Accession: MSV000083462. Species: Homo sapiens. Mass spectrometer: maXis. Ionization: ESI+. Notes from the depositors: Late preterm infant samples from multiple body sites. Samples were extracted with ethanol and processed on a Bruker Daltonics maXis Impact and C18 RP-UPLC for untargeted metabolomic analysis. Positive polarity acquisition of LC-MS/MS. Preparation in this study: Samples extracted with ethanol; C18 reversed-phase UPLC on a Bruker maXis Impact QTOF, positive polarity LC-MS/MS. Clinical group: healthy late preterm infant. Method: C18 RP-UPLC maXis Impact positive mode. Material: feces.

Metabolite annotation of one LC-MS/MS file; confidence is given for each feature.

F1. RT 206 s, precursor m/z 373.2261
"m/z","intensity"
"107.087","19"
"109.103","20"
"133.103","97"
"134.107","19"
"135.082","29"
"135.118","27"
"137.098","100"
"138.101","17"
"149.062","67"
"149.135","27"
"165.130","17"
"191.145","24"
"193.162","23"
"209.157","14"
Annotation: Likely formula C19H32O7 ([M+H]+, ion C19H33O7+).
Peak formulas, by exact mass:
  107.087: C8H11+
  109.103: C8H13+
  133.103: C10H13+
  135.082: C9H11O+
  135.118: C10H15+
  137.098: C9H13O+
  149.062: C9H9O2+
  149.135: C11H17+
  165.130: C11H17O+
  191.145: C13H19O+
  193.162: C13H21O+

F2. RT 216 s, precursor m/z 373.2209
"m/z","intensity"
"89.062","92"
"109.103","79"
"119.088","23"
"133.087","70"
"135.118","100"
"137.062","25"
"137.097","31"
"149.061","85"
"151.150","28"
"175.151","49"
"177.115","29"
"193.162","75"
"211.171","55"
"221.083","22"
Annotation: Likely formula C19H32O7 ([M+H]+, ion C19H33O7+).
Peak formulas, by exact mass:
  89.062: C4H9O2+
  109.103: C8H13+
  119.088: C9H11+
  133.087: C6H13O3+
  135.118: C10H15+
  137.097: C9H13O+
  149.061: C9H9O2+
  151.150: C11H19+
  177.115: C8H17O4+
  193.162: C13H21O+
  211.171: C13H23O2+

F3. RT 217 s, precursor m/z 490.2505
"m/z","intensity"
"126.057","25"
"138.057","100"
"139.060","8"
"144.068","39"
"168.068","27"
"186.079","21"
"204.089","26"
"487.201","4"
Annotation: Likely formula C26H35NO8 ([M+H]+, ion C26H36NO8+).
Peak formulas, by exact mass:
  126.057: C6H8NO2+
  138.057: C7H8NO2+
  144.068: C6H10NO3+
  168.068: C8H10NO3+
  186.079: C8H12NO4+
  204.089: C8H14NO5+
Candidates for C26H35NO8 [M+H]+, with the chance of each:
  CC(=O)NC1C(OC2CC(=O)C3(C)CCC4c5ccc(O)cc5CCC4C23)OC(CO)C(O)C1O: 0.17
  CC(=O)NC1C(OC2CC3C4CCc5cc(O)ccc5C4CCC3(C)C2=O)OC(CO)C(O)C1O (in silico): 0.06
  something else: 0.77
